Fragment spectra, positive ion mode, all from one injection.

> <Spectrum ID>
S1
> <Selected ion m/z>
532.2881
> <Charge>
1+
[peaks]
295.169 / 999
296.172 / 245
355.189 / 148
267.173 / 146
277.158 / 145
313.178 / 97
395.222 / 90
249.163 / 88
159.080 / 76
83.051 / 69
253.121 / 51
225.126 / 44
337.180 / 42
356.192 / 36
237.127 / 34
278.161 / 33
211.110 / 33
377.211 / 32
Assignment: C29H42NO8+; most likely C29H38O8 as [M+NH4]+. No structure assigned. Likely class: Prenol lipids. Estimated probability 0.92. Eluted at 294 s.
Annotated peaks: 159.080: C11H11O+; 225.126: C16H17O+; 249.163: C19H21+; 253.121: C17H17O2+; 267.173: C19H23O+; 277.158: C20H21O+; 295.169: C20H23O2+; 313.178: C20H25O3+; 337.180: C22H25O3+; 355.189: C22H27O4+; 395.222: C25H31O4+

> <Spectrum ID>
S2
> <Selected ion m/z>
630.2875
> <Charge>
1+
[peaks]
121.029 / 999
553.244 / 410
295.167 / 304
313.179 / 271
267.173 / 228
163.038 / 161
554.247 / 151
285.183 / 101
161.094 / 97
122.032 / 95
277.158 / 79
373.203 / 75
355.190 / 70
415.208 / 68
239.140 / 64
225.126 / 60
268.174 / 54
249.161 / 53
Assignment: C33H44NO11+; most likely C33H40O11 as [M+NH4]+. No structure assigned. Estimated probability 0.97. Eluted at 297 s.
Annotated peaks: 121.029: C7H5O2+; 161.094: C11H13O+; 163.038: C9H7O3+; 225.126: C16H17O+; 239.140: C17H19O+; 249.161: C19H21+; 267.173: C19H23O+; 277.158: C20H21O+; 285.183: C19H25O2+; 295.167: C20H23O2+; 313.179: C20H25O3+; 355.190: C22H27O4+; 415.208: C24H31O6+; 553.244: C31H37O9+ loss of C2H7NO2

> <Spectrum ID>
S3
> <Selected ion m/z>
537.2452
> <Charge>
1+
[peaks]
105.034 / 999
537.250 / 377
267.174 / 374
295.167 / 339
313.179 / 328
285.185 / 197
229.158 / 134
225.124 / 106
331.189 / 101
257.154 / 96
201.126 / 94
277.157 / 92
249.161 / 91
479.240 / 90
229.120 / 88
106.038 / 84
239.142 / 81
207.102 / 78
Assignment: Composition C31H37O8+; not identified further. Estimated probability 0.98. Eluted at 298 s.
Annotated peaks: 105.034: C7H5O+; 201.126: C14H17O+; 207.102: C12H15O3+; 229.120: C15H17O2+; 229.158: C16H21O+; 239.142: C17H19O+; 249.161: C19H21+; 257.154: C17H21O2+; 267.174: C19H23O+; 277.157: C20H21O+; 285.185: C19H25O2+; 295.167: C20H23O2+; 313.179: C20H25O3+; 331.189: C20H27O4+; 479.240: C29H35O6+ loss of C2H2O2; 537.250: C31H37O8+ (precursor)

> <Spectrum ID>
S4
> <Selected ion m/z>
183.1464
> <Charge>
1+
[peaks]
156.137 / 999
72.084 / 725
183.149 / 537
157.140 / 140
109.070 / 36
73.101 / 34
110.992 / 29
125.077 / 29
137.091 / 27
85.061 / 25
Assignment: C10H19N2O+; most likely C10H18N2O as [M+H]+. No structure assigned. Estimated probability 0.98. Eluted at 302 s.
Chance of each structure: N-(1-cyano-2-methylpropyl)-3-methylbutanamide, CC(C)CC(=O)NC(C#N)C(C)C as [M+H]+: 0.08; Valrocemide, CCCC(CCC)C(=O)NCC(N)=O as [M+H-H2O]+: 0.04; N-(1-cyano-2-methylpropyl)-2,2-dimethylpropanamide, CC(C)C(C#N)NC(=O)C(C)(C)C as [M+H]+: 0.04; not listed: 0.84
Annotated peaks: 156.137: C9H18NO+ loss of HCN; 183.149: C10H19N2O+ (precursor)

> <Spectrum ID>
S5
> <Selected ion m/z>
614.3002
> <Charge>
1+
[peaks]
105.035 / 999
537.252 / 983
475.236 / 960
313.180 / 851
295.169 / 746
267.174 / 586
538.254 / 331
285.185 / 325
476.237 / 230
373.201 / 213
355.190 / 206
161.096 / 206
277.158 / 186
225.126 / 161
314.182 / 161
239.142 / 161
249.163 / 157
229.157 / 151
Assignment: C33H44NO10+; most likely C33H40O10 as [M+NH4]+. No structure assigned. Estimated probability 0.92. Eluted at 304 s.
Annotated peaks: 105.035: C7H5O+; 161.096: C11H13O+; 225.126: C16H17O+; 229.157: C16H21O+; 239.142: C17H19O+; 249.163: C19H21+; 267.174: C19H23O+; 277.158: C20H21O+; 285.185: C19H25O2+; 295.169: C20H23O2+; 313.180: C20H25O3+; 355.190: C22H27O4+; 373.201: C22H29O5+; 475.236: C26H35O8+; 537.252: C31H37O8+ loss of C2H7NO2

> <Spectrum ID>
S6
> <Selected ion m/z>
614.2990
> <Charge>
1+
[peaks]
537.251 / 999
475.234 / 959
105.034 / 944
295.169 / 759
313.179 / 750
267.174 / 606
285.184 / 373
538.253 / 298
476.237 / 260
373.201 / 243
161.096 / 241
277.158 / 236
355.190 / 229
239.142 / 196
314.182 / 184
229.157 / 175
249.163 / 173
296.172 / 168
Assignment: C33H44NO10+; most likely C33H40O10 as [M+NH4]+. No structure assigned. Likely class: Prenol lipids. Estimated probability 0.92. Eluted at 305 s.
Annotated peaks: 105.034: C7H5O+; 161.096: C11H13O+; 229.157: C16H21O+; 239.142: C17H19O+; 249.163: C19H21+; 267.174: C19H23O+; 277.158: C20H21O+; 285.184: C19H25O2+; 295.169: C20H23O2+; 313.179: C20H25O3+; 355.190: C22H27O4+; 373.201: C22H29O5+; 475.234: C26H35O8+; 537.251: C31H37O8+ loss of C2H7NO2

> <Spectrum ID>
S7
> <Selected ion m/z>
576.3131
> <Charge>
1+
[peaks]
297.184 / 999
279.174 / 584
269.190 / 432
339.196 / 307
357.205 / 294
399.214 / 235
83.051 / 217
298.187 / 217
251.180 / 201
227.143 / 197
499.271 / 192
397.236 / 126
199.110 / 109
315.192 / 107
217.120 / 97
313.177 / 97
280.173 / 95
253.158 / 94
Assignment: C31H46NO9+; most likely C31H42O9 as [M+NH4]+. No structure assigned. Estimated probability 0.96. Eluted at 309 s.
Annotated peaks: 83.051: C5H7O+; 199.110: C14H15O+; 217.120: C14H17O2+; 227.143: C16H19O+; 251.180: C19H23+; 253.158: C18H21O+; 269.190: C19H25O+; 279.174: C20H23O+; 280.173: C12H26NO6+; 297.184: C20H25O2+; 313.177: C20H25O3+; 315.192: C20H27O3+; 339.196: C22H27O3+; 357.205: C22H29O4+; 397.236: C25H33O4+; 399.214: C24H31O5+; 499.271: C29H39O7+ loss of C2H7NO2

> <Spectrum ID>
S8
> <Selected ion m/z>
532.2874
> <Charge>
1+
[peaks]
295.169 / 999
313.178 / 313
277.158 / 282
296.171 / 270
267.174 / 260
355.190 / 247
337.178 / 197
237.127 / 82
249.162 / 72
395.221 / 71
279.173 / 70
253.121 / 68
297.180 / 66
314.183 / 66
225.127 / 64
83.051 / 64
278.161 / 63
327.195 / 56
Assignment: C29H42NO8+; most likely C29H38O8 as [M+NH4]+. No structure assigned. Estimated probability 0.93. Eluted at 311 s.
Annotated peaks: 225.127: C16H17O+; 237.127: C17H17O+; 249.162: C19H21+; 253.121: C17H17O2+; 267.174: C19H23O+; 277.158: C20H21O+; 279.173: C20H23O+; 295.169: C20H23O2+; 313.178: C20H25O3+; 327.195: C21H27O3+; 337.178: C22H25O3+; 355.190: C22H27O4+; 395.221: C25H31O4+

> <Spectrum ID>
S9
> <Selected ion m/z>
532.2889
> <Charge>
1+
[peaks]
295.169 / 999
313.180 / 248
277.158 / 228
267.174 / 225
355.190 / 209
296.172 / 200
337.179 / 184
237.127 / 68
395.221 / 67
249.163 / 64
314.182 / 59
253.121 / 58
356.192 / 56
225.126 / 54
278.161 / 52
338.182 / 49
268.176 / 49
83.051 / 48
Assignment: C29H42NO8+; most likely C29H38O8 as [M+NH4]+. No structure assigned. Estimated probability 0.93. Eluted at 312 s.
Annotated peaks: 225.126: C16H17O+; 237.127: C17H17O+; 249.163: C19H21+; 253.121: C17H17O2+; 267.174: C19H23O+; 277.158: C20H21O+; 295.169: C20H23O2+; 313.180: C20H25O3+; 337.179: C22H25O3+; 355.190: C22H27O4+; 395.221: C25H31O4+

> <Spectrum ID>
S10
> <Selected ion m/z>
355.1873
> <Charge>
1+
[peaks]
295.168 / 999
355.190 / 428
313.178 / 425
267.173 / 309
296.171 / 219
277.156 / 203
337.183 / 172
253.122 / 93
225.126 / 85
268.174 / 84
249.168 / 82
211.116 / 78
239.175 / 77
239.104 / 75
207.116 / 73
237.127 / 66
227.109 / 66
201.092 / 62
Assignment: Composition C22H27O4+; not identified further. Estimated probability 1.00. Eluted at 316 s.
Annotated peaks: 201.092: C13H13O2+; 207.116: C16H15+; 225.126: C16H17O+; 237.127: C17H17O+; 239.104: C16H15O2+; 253.122: C17H17O2+; 267.173: C19H23O+ loss of C3H4O3; 277.156: C20H21O+ loss of C2H6O3; 295.168: C20H23O2+ loss of C2H4O2; 313.178: C20H25O3+ loss of C2H2O; 337.183: C22H25O3+ loss of H2O; 355.190: C22H27O4+ (precursor)

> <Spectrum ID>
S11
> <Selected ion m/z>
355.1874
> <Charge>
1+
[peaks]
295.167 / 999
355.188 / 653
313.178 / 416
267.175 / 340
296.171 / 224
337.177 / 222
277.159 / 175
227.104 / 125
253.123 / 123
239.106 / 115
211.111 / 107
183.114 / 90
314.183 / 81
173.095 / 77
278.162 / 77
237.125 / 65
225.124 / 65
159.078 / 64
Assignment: Composition C22H27O4+; not identified further. Estimated probability 1.00. Eluted at 317 s.
Annotated peaks: 173.095: C12H13O+; 183.114: C14H15+; 211.111: C15H15O+; 227.104: C15H15O2+; 237.125: C17H17O+; 239.106: C16H15O2+; 253.123: C17H17O2+; 267.175: C19H23O+ loss of C3H4O3; 277.159: C20H21O+ loss of C2H6O3; 295.167: C20H23O2+ loss of C2H4O2; 313.178: C20H25O3+ loss of C2H2O; 337.177: C22H25O3+ loss of H2O; 355.188: C22H27O4+ (precursor)

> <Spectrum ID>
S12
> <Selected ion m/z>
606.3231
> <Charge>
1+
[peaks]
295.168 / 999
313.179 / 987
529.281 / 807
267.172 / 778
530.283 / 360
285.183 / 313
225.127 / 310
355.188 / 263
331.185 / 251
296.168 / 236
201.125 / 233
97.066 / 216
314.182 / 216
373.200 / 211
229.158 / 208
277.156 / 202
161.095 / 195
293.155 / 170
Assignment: Composition C32H48NO10+; not identified further. Estimated probability 0.93. Eluted at 321 s.
Annotated peaks: 97.066: C6H9O+; 161.095: C11H13O+; 201.125: C14H17O+; 225.127: C16H17O+; 229.158: C16H21O+; 267.172: C19H23O+; 277.156: C20H21O+; 285.183: C19H25O2+; 293.155: C20H21O2+; 295.168: C20H23O2+; 296.168: C12H26NO7+; 313.179: C20H25O3+; 355.188: C22H27O4+; 373.200: C22H29O5+; 529.281: C30H41O8+ loss of C2H7NO2

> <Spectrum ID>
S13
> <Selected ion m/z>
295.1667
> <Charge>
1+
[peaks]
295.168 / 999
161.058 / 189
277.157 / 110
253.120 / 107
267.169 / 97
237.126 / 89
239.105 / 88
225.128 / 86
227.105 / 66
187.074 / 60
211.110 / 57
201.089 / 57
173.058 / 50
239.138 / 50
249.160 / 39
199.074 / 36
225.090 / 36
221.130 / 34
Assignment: Composition C20H23O2+; not identified further. Estimated probability 0.93. Eluted at 324 s.
Annotated peaks: 161.058: C10H9O2+; 173.058: C11H9O2+; 187.074: C12H11O2+; 199.074: C13H11O2+ loss of C7H12; 201.089: C13H13O2+ loss of C7H10; 211.110: C15H15O+ loss of C5H8O; 221.130: C17H17+ loss of C3H6O2; 225.090: C15H13O2+ loss of C5H10; 225.128: C16H17O+ loss of C4H6O; 227.105: C15H15O2+ loss of C5H8; 237.126: C17H17O+ loss of C3H6O; 239.105: C16H15O2+ loss of C4H8; 249.160: C19H21+ loss of CH2O2; 253.120: C17H17O2+ loss of C3H6; 277.157: C20H21O+ loss of H2O; 295.168: C20H23O2+ (precursor)

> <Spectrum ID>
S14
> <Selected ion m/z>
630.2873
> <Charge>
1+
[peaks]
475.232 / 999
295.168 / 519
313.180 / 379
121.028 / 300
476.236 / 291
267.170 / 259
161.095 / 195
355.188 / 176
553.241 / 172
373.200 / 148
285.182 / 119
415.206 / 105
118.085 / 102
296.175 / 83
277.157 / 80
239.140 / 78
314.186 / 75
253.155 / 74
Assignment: C33H44NO11+; most likely C33H40O11 as [M+NH4]+. No structure assigned. Estimated probability 0.96. Eluted at 326 s.
Annotated peaks: 121.028: C7H5O2+; 161.095: C11H13O+; 239.140: C17H19O+; 253.155: C18H21O+; 277.157: C20H21O+; 285.182: C19H25O2+; 295.168: C20H23O2+; 313.180: C20H25O3+; 355.188: C22H27O4+; 373.200: C22H29O5+; 415.206: C24H31O6+; 475.232: C26H35O8+; 553.241: C31H37O9+ loss of C2H7NO2

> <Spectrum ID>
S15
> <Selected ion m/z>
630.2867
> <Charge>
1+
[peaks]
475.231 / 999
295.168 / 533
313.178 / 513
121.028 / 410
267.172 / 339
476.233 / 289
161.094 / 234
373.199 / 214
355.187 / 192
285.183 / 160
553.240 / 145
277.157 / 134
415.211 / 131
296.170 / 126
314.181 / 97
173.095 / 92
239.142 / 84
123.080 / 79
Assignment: C33H44NO11+; most likely C33H40O11 as [M+NH4]+. No structure assigned. Estimated probability 0.97. Eluted at 327 s.
Annotated peaks: 121.028: C7H5O2+; 123.080: C8H11O+; 161.094: C11H13O+; 173.095: C12H13O+; 239.142: C17H19O+; 267.172: C19H23O+; 277.157: C20H21O+; 285.183: C19H25O2+; 295.168: C20H23O2+; 313.178: C20H25O3+; 355.187: C22H27O4+; 373.199: C22H29O5+; 415.211: C24H31O6+; 475.231: C26H35O8+; 553.240: C31H37O9+ loss of C2H7NO2

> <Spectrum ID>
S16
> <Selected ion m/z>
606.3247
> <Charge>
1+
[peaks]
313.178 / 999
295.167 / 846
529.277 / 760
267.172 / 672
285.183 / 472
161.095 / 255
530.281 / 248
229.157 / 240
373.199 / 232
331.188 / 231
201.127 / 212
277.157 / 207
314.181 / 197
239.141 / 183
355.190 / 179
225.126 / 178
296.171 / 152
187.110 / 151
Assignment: C32H48NO10+; most likely C32H44O10 as [M+NH4]+. No structure assigned. Estimated probability 0.96. Eluted at 330 s.
Annotated peaks: 161.095: C11H13O+; 187.110: C13H15O+; 201.127: C14H17O+; 225.126: C16H17O+; 229.157: C16H21O+; 239.141: C17H19O+; 267.172: C19H23O+; 277.157: C20H21O+; 285.183: C19H25O2+; 295.167: C20H23O2+; 313.178: C20H25O3+; 331.188: C20H27O4+; 355.190: C22H27O4+; 373.199: C22H29O5+; 529.277: C30H41O8+ loss of C2H7NO2

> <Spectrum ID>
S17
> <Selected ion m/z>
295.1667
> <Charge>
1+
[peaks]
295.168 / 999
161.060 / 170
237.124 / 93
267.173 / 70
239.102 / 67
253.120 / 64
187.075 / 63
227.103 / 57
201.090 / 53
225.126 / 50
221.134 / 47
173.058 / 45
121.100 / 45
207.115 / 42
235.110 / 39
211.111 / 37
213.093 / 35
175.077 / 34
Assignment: Composition C20H23O2+; not identified further. Estimated probability 0.93. Eluted at 331 s.
Annotated peaks: 121.100: C9H13+; 161.060: C10H9O2+; 173.058: C11H9O2+; 175.077: C11H11O2+; 187.075: C12H11O2+; 201.090: C13H13O2+ loss of C7H10; 207.115: C16H15+ loss of C4H8O2; 211.111: C15H15O+ loss of C5H8O; 221.134: C17H17+ loss of C3H6O2; 225.126: C16H17O+ loss of C4H6O; 235.110: C17H15O+ loss of C3H8O; 253.120: C17H17O2+ loss of C3H6; 267.173: C19H23O+ loss of CO; 295.168: C20H23O2+ (precursor)

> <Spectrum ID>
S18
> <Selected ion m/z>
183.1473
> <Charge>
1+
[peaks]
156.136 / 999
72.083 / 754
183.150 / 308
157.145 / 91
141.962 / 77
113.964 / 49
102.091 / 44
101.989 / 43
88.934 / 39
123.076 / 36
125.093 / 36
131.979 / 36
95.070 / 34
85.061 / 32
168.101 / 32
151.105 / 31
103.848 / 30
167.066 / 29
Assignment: C10H19N2O+; most likely C10H18N2O as [M+H]+. No structure assigned. Estimated probability 0.96. Eluted at 332 s.
Chance of each structure: N-(1-cyano-2-methylpropyl)-3-methylbutanamide, CC(C)CC(=O)NC(C#N)C(C)C as [M+H]+: 0.08; Valrocemide, CCCC(CCC)C(=O)NCC(N)=O as [M+H-H2O]+: 0.04; N-(1-cyano-2-methylpropyl)-2,2-dimethylpropanamide, CC(C)C(C#N)NC(=O)C(C)(C)C as [M+H]+: 0.04; not listed: 0.84
Annotated peaks: 102.091: C5H12NO+ loss of C5H7N; 156.136: C9H18NO+ loss of HCN; 183.150: C10H19N2O+ (precursor)

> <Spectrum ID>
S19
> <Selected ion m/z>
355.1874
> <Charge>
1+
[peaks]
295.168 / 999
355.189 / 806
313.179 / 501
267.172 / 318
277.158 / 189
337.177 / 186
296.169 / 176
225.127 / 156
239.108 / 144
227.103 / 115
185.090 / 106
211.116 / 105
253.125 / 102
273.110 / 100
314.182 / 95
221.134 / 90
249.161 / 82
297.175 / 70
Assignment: Composition C22H27O4+; not identified further. Estimated probability 1.00. Eluted at 333 s.
Annotated peaks: 221.134: C17H17+; 225.127: C16H17O+; 239.108: C16H15O2+; 249.161: C19H21+; 267.172: C19H23O+ loss of C3H4O3; 273.110: C16H17O4+ loss of C6H10; 277.158: C20H21O+ loss of C2H6O3; 295.168: C20H23O2+ loss of C2H4O2; 313.179: C20H25O3+ loss of C2H2O; 337.177: C22H25O3+ loss of H2O; 355.189: C22H27O4+ (precursor)

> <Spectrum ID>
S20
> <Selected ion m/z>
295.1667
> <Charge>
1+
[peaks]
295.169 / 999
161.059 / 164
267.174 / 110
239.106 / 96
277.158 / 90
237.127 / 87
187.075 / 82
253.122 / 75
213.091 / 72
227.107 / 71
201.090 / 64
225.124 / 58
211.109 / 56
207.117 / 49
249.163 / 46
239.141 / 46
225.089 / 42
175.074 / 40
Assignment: Composition C20H23O2+; not identified further. Estimated probability 0.93. Eluted at 347 s.
Annotated peaks: 161.059: C10H9O2+; 175.074: C11H11O2+; 187.075: C12H11O2+; 201.090: C13H13O2+ loss of C7H10; 207.117: C16H15+ loss of C4H8O2; 213.091: C14H13O2+ loss of C6H10; 225.089: C15H13O2+ loss of C5H10; 227.107: C15H15O2+ loss of C5H8; 237.127: C17H17O+ loss of C3H6O; 239.106: C16H15O2+ loss of C4H8; 239.141: C17H19O+ loss of C3H4O; 249.163: C19H21+ loss of CH2O2; 253.122: C17H17O2+ loss of C3H6; 267.174: C19H23O+ loss of CO; 277.158: C20H21O+ loss of H2O; 295.169: C20H23O2+ (precursor)

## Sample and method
Source given for the study: eudicotyledons
Mass spectrometer: Maxis II q-TOF
Preparation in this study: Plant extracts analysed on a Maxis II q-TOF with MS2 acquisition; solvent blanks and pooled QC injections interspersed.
Dataset: Various plant parts
Tags: Euphorbia, LC-MS
